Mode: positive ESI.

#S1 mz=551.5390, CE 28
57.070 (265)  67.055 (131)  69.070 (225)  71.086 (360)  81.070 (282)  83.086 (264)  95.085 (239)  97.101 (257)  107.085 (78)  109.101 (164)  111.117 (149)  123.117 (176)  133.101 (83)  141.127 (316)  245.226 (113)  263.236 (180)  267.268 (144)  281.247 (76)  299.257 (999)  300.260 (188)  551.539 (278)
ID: Composition C36H71O3+; not identified further. This ion alone may not settle the call.
Fragment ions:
  m/z 57.070 C4H9+
  m/z 67.055 C5H7+
  m/z 69.070 C5H9+
  m/z 71.086 C5H11+
  m/z 81.070 C6H9+
  m/z 83.086 C6H11+
  m/z 95.085 C7H11+
  m/z 97.101 C7H13+
  m/z 107.085 C8H11+
  m/z 109.101 C8H13+
  m/z 111.117 C8H15+
  m/z 123.117 C9H15+
  m/z 133.101 C10H13+
  m/z 141.127 C9H17O+
  m/z 245.226 C18H29+
  m/z 263.236 C18H31O+
  m/z 267.268 C18H35O+
  m/z 281.247 C18H33O2+
  m/z 299.257 C18H35O3+
  m/z 551.539 C36H71O3+ precursor

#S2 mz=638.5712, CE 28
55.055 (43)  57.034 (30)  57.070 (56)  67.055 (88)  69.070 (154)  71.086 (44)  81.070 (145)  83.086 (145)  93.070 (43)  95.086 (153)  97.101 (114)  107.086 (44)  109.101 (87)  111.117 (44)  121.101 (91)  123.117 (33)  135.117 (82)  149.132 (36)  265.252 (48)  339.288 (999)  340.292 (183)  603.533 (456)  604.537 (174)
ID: [M+NH4]+ of DG 18:1_18:1, C39H72O5 (rule-based lipid annotation). Double-bond positions are not determined.
Fragment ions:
  m/z 55.055 C4H7+
  m/z 57.070 C4H9+
  m/z 67.055 C5H7+
  m/z 69.070 C5H9+
  m/z 71.086 C5H11+
  m/z 81.070 C6H9+
  m/z 83.086 C6H11+
  m/z 93.070 C7H9+
  m/z 95.086 C7H11+
  m/z 97.101 C7H13+
  m/z 107.086 C8H11+
  m/z 109.101 C8H13+
  m/z 111.117 C8H15+
  m/z 121.101 C9H13+
  m/z 135.117 C10H15+
  m/z 265.252 C18H33O+
  m/z 339.288 C21H39O3+
  m/z 603.533 C39H71O4+ loss of H2O + NH3

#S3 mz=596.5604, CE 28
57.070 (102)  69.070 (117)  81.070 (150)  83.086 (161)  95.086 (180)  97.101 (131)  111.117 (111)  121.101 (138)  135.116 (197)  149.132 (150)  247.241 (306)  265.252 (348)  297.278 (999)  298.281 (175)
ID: Composition C37H74NO4+; not identified further. Likely class: Fatty Acyls.
Fragment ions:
  m/z 57.070 C4H9+
  m/z 69.070 C5H9+
  m/z 81.070 C6H9+
  m/z 83.086 C6H11+
  m/z 95.086 C7H11+
  m/z 97.101 C7H13+
  m/z 111.117 C8H15+
  m/z 121.101 C9H13+
  m/z 135.116 C10H15+
  m/z 149.132 C11H17+
  m/z 247.241 C18H31+
  m/z 265.252 C18H33O+
  m/z 297.278 C19H37O2+

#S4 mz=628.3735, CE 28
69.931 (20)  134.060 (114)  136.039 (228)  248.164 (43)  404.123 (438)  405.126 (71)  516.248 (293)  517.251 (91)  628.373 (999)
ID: Putatively Bemotrizinol (C38H49N3O5, [M+H]+): CCCCC(CC)COc1ccc(-c2nc(-c3ccc(OC)cc3)nc(-c3ccc(OCC(CC)CCCC)cc3O)n2)c(O)c1 No standard was run, so an isomer is possible. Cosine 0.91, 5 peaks.
Fragment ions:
  m/z 134.060 C8H8NO+
  m/z 136.039 C7H6NO2+
  m/z 248.164 C15H22NO2+
  m/z 404.123 C22H18N3O5+
  m/z 516.248 C30H34N3O5+ loss of C8H16
  m/z 628.373 C38H50N3O5+ precursor

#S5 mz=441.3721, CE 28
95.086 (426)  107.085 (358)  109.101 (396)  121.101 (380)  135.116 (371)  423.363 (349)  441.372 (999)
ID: Composition C30H49O2+; not identified further. Likely class: Prenol lipids.
Fragment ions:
  m/z 95.086 C7H11+
  m/z 107.085 C8H11+
  m/z 109.101 C8H13+
  m/z 121.101 C9H13+
  m/z 135.116 C10H15+
  m/z 423.363 C30H47O+ loss of H2O
  m/z 441.372 C30H49O2+ precursor

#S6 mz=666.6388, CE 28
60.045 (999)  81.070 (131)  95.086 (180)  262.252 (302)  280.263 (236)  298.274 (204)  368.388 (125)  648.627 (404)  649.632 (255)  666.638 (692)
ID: C42H84NO4+; most likely C42H83NO4 as [M+H]+. No structure assigned.
Fragment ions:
  m/z 60.045 C2H6NO+
  m/z 81.070 C6H9+
  m/z 95.086 C7H11+
  m/z 262.252 C18H32N+
  m/z 280.263 C18H34NO+
  m/z 298.274 C18H36NO2+
  m/z 368.388 C24H50NO+
  m/z 648.627 C42H82NO3+ loss of H2O
  m/z 666.638 C42H84NO4+ precursor

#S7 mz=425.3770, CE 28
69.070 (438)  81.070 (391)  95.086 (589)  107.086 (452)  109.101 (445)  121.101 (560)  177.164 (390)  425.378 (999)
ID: Composition C30H49O+; not identified further.
Fragment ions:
  m/z 69.070 C5H9+
  m/z 81.070 C6H9+
  m/z 95.086 C7H11+
  m/z 107.086 C8H11+
  m/z 109.101 C8H13+
  m/z 121.101 C9H13+
  m/z 177.164 C13H21+
  m/z 425.378 C30H49O+ precursor

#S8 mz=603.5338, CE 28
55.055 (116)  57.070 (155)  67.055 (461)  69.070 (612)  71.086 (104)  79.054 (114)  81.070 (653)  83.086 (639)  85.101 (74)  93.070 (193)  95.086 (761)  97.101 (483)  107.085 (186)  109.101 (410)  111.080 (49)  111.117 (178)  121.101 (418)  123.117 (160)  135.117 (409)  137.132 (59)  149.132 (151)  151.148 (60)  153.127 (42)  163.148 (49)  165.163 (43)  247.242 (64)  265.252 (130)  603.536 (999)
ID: Composition C39H71O4+; not identified further. Co-elutes with S2, which gives this ion as a fragment: possibly formed in the source.
Fragment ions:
  m/z 55.055 C4H7+
  m/z 57.070 C4H9+
  m/z 67.055 C5H7+
  m/z 69.070 C5H9+
  m/z 71.086 C5H11+
  m/z 79.054 C6H7+
  m/z 81.070 C6H9+
  m/z 83.086 C6H11+
  m/z 85.101 C6H13+
  m/z 93.070 C7H9+
  m/z 95.086 C7H11+
  m/z 97.101 C7H13+
  m/z 107.085 C8H11+
  m/z 109.101 C8H13+
  m/z 111.080 C7H11O+
  m/z 111.117 C8H15+
  m/z 121.101 C9H13+
  m/z 123.117 C9H15+
  m/z 135.117 C10H15+
  m/z 137.132 C10H17+
  m/z 149.132 C11H17+
  m/z 151.148 C11H19+
  m/z 153.127 C10H17O+
  m/z 163.148 C12H19+
  m/z 165.163 C12H21+
  m/z 247.242 C18H31+
  m/z 265.252 C18H33O+
  m/z 603.536 C39H71O4+ precursor

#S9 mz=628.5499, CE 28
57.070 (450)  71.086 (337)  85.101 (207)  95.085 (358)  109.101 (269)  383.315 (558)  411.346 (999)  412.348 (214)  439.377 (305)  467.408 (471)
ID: triacylglycerol; TG 34:0; C37H70O6; [M+NH4]+. Only the total of carbons and double bonds is known.
Fragment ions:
  m/z 57.070 C4H9+
  m/z 71.086 C5H11+
  m/z 85.101 C6H13+
  m/z 95.085 C7H11+
  m/z 109.101 C8H13+
  m/z 383.315 C23H43O4+
  m/z 411.346 C25H47O4+

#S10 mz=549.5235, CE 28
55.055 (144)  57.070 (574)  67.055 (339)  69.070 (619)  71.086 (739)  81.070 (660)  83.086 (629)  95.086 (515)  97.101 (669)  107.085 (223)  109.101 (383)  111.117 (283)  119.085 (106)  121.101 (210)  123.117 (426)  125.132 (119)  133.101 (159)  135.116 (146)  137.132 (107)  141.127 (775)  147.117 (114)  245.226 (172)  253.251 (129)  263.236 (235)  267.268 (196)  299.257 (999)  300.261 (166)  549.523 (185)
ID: Composition C36H69O3+; not identified further. This ion alone may not settle the call.
Fragment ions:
  m/z 55.055 C4H7+
  m/z 57.070 C4H9+
  m/z 67.055 C5H7+
  m/z 69.070 C5H9+
  m/z 71.086 C5H11+
  m/z 81.070 C6H9+
  m/z 83.086 C6H11+
  m/z 95.086 C7H11+
  m/z 97.101 C7H13+
  m/z 107.085 C8H11+
  m/z 109.101 C8H13+
  m/z 111.117 C8H15+
  m/z 119.085 C9H11+
  m/z 121.101 C9H13+
  m/z 123.117 C9H15+
  m/z 125.132 C9H17+
  m/z 133.101 C10H13+
  m/z 135.116 C10H15+
  m/z 137.132 C10H17+
  m/z 141.127 C9H17O+
  m/z 147.117 C11H15+
  m/z 245.226 C18H29+
  m/z 263.236 C18H31O+
  m/z 267.268 C18H35O+
  m/z 299.257 C18H35O3+
  m/z 549.523 C36H69O3+ precursor

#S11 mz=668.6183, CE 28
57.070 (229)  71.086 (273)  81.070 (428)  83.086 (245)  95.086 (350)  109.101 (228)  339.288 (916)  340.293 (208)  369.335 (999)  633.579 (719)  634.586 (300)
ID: [M+NH4]+ of DG 18:1_20:0, C41H78O5 (rule-based lipid annotation). Chain lengths come from the fragments; sn-positions and double-bond positions are open.
Fragment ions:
  m/z 57.070 C4H9+
  m/z 71.086 C5H11+
  m/z 81.070 C6H9+
  m/z 83.086 C6H11+
  m/z 95.086 C7H11+
  m/z 109.101 C8H13+
  m/z 339.288 C21H39O3+
  m/z 369.335 C23H45O3+

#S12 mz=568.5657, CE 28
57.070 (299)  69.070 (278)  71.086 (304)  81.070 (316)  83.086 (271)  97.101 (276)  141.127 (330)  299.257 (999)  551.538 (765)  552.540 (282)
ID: C36H74NO3+; most likely C36H70O3 as [M+NH4]+. No structure assigned.
Fragment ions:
  m/z 57.070 C4H9+
  m/z 69.070 C5H9+
  m/z 71.086 C5H11+
  m/z 81.070 C6H9+
  m/z 83.086 C6H11+
  m/z 97.101 C7H13+
  m/z 141.127 C9H17O+
  m/z 299.257 C18H35O3+
  m/z 551.538 C36H71O3+ loss of NH3

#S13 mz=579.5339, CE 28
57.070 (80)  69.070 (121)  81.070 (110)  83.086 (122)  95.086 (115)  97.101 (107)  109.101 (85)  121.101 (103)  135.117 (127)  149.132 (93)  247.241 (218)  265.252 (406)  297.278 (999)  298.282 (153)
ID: Composition C37H71O4+; not identified further. Likely class: Fatty Acyls.
Fragment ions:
  m/z 57.070 C4H9+
  m/z 69.070 C5H9+
  m/z 81.070 C6H9+
  m/z 83.086 C6H11+
  m/z 95.086 C7H11+
  m/z 97.101 C7H13+
  m/z 109.101 C8H13+
  m/z 121.101 C9H13+
  m/z 135.117 C10H15+
  m/z 149.132 C11H17+
  m/z 247.241 C18H31+
  m/z 265.252 C18H33O+
  m/z 297.278 C19H37O2+

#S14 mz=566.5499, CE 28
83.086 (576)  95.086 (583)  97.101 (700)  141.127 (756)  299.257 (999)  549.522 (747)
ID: Composition C36H72NO3+; not identified further.
Fragment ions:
  m/z 83.086 C6H11+
  m/z 95.086 C7H11+
  m/z 97.101 C7H13+
  m/z 141.127 C9H17O+
  m/z 299.257 C18H35O3+
  m/z 549.522 C36H69O3+ loss of NH3

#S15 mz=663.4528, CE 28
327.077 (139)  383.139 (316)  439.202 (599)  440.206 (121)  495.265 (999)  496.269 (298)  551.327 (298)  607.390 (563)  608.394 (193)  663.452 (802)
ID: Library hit: Tris(2,4-di-tert-butylphenyl)phosphate; C42H63O4P; [M+H]+; CC(C)(C)c1ccc(OP(=O)(Oc2ccc(C(C)(C)C)cc2C(C)(C)C)Oc2ccc(C(C)(C)C)cc2C(C)(C)C)c(C(C)(C)C)c1. A positional isomer or stereoisomer could give the same spectrum. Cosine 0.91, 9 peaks.
Fragment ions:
  m/z 327.077 C18H16O4P+
  m/z 383.139 C22H24O4P+
  m/z 439.202 C26H32O4P+
  m/z 495.265 C30H40O4P+ loss of C12H24
  m/z 551.327 C34H48O4P+ loss of C8H16
  m/z 607.390 C38H56O4P+ loss of C4H8
  m/z 663.452 C42H64O4P+ precursor

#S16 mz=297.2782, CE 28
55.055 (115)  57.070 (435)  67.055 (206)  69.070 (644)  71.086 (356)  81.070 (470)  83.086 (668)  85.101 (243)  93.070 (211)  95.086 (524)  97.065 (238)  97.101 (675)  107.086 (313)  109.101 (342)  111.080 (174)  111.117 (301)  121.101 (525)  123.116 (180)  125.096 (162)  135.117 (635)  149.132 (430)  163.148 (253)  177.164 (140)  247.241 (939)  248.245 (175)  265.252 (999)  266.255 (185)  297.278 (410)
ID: Composition C19H37O2+; not identified further. Likely class: Fatty Acyls. Co-elutes with S13, which gives this ion as a fragment: possibly formed in the source.
Fragment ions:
  m/z 55.055 C4H7+
  m/z 57.070 C4H9+
  m/z 67.055 C5H7+
  m/z 69.070 C5H9+
  m/z 71.086 C5H11+
  m/z 81.070 C6H9+
  m/z 83.086 C6H11+
  m/z 85.101 C6H13+
  m/z 93.070 C7H9+
  m/z 95.086 C7H11+
  m/z 97.065 C6H9O+
  m/z 97.101 C7H13+
  m/z 107.086 C8H11+ loss of C11H26O2
  m/z 109.101 C8H13+ loss of C11H24O2
  m/z 111.080 C7H11O+ loss of C12H26O
  m/z 111.117 C8H15+ loss of C11H22O2
  m/z 121.101 C9H13+ loss of C10H24O2
  m/z 123.116 C9H15+ loss of C10H22O2
  m/z 125.096 C8H13O+ loss of C11H24O
  m/z 135.117 C10H15+ loss of C9H22O2
  m/z 149.132 C11H17+ loss of C8H20O2
  m/z 163.148 C12H19+ loss of C7H18O2
  m/z 247.241 C18H31+ loss of CH6O2
  m/z 265.252 C18H33O+ loss of CH4O
  m/z 297.278 C19H37O2+ precursor

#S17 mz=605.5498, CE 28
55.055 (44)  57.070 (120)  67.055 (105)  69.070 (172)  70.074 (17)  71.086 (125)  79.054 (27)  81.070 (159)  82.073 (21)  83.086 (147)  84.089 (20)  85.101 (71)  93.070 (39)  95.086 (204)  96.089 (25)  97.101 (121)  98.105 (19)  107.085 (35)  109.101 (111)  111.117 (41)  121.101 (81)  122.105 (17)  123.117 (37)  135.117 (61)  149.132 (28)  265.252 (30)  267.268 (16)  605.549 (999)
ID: C39H73O4+; most likely C39H74O5 as [M+H-H2O]+. No structure assigned. Likely class: Glycerolipids.
Fragment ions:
  m/z 55.055 C4H7+
  m/z 57.070 C4H9+
  m/z 67.055 C5H7+
  m/z 69.070 C5H9+
  m/z 71.086 C5H11+
  m/z 79.054 C6H7+
  m/z 81.070 C6H9+
  m/z 83.086 C6H11+
  m/z 85.101 C6H13+
  m/z 93.070 C7H9+
  m/z 95.086 C7H11+
  m/z 97.101 C7H13+
  m/z 107.085 C8H11+
  m/z 109.101 C8H13+
  m/z 111.117 C8H15+
  m/z 121.101 C9H13+
  m/z 123.117 C9H15+
  m/z 135.117 C10H15+
  m/z 149.132 C11H17+
  m/z 265.252 C18H33O+
  m/z 267.268 C18H35O+
  m/z 605.549 C39H73O4+ precursor

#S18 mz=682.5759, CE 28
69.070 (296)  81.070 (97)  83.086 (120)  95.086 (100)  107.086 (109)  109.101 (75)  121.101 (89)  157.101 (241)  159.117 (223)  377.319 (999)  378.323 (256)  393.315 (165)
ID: Formula only (level 4): ion C44H76NO4+; adduct uncertain.
Fragment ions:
  m/z 69.070 C5H9+
  m/z 81.070 C6H9+
  m/z 83.086 C6H11+
  m/z 95.086 C7H11+
  m/z 107.086 C8H11+
  m/z 109.101 C8H13+
  m/z 121.101 C9H13+
  m/z 157.101 C12H13+
  m/z 159.117 C12H15+
  m/z 377.319 C28H41+
  m/z 393.315 C28H41O+

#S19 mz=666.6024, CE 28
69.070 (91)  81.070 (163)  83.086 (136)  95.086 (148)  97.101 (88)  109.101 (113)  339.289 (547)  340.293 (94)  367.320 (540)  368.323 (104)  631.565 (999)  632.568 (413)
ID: Lipid: DG 18:1_20:1 (C41H76O5, [M+NH4]+). Double-bond positions are not determined.
Fragment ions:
  m/z 69.070 C5H9+
  m/z 81.070 C6H9+
  m/z 83.086 C6H11+
  m/z 95.086 C7H11+
  m/z 97.101 C7H13+
  m/z 109.101 C8H13+
  m/z 339.289 C21H39O3+
  m/z 367.320 C23H43O3+
  m/z 631.565 C41H75O4+ loss of H2O + NH3

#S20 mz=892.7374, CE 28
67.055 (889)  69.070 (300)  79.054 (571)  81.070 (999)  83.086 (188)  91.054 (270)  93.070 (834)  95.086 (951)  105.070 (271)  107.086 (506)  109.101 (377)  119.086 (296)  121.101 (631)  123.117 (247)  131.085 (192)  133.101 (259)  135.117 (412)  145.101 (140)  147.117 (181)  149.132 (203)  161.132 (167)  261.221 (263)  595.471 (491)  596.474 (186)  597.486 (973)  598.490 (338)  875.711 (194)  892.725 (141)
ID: Level 3: TG 54:8 | C57H94O6 | [M+NH4]+. Sum composition; the individual chains are not resolved.
Fragment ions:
  m/z 67.055 C5H7+
  m/z 69.070 C5H9+
  m/z 79.054 C6H7+
  m/z 81.070 C6H9+
  m/z 83.086 C6H11+
  m/z 91.054 C7H7+
  m/z 93.070 C7H9+
  m/z 95.086 C7H11+
  m/z 105.070 C8H9+
  m/z 107.086 C8H11+
  m/z 109.101 C8H13+
  m/z 119.086 C9H11+
  m/z 121.101 C9H13+
  m/z 123.117 C9H15+
  m/z 131.085 C10H11+
  m/z 133.101 C10H13+
  m/z 135.117 C10H15+
  m/z 145.101 C11H13+
  m/z 147.117 C11H15+
  m/z 149.132 C11H17+
  m/z 161.132 C12H17+
  m/z 261.221 C18H29O+
  m/z 595.471 C39H63O4+
  m/z 597.486 C39H65O4+
  m/z 875.711 C57H95O6+ loss of NH3

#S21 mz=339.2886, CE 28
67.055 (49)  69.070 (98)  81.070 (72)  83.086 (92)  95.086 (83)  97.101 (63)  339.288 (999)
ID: Composition C21H39O3+; not identified further. May be an in-source fragment.
Fragment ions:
  m/z 67.055 C5H7+
  m/z 69.070 C5H9+
  m/z 81.070 C6H9+
  m/z 83.086 C6H11+
  m/z 95.086 C7H11+
  m/z 97.101 C7H13+
  m/z 339.288 C21H39O3+ precursor

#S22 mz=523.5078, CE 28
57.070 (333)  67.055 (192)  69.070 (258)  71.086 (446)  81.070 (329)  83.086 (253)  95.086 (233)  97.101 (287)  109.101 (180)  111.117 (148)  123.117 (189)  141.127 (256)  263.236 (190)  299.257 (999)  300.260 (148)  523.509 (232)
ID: C34H67O3+; most likely C34H66O3 as [M+H]+. No structure assigned. Likely class: Fatty Acyls.
Ranked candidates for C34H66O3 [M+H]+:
  CCCCCCCCC(=O)CCCCCCCCC(=O)OCC(CCCCCC)CCCCCCCC (in silico), p=0.12
  2-hexyldecyl 8-oxooctadecanoate, CCCCCCCCCCC(=O)CCCCCCC(=O)OCC(CCCCCC)CCCCCCCC, p=0.08
  none of these, p=0.80
Fragment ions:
  m/z 57.070 C4H9+
  m/z 67.055 C5H7+
  m/z 69.070 C5H9+
  m/z 71.086 C5H11+
  m/z 81.070 C6H9+
  m/z 83.086 C6H11+
  m/z 95.086 C7H11+
  m/z 97.101 C7H13+
  m/z 109.101 C8H13+
  m/z 111.117 C8H15+
  m/z 123.117 C9H15+
  m/z 141.127 C9H17O+
  m/z 263.236 C18H31O+
  m/z 299.257 C18H35O3+
  m/z 523.509 C34H67O3+ precursor

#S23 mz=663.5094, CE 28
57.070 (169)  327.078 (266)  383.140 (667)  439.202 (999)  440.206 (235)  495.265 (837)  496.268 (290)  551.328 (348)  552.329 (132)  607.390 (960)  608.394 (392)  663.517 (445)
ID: No annotation.
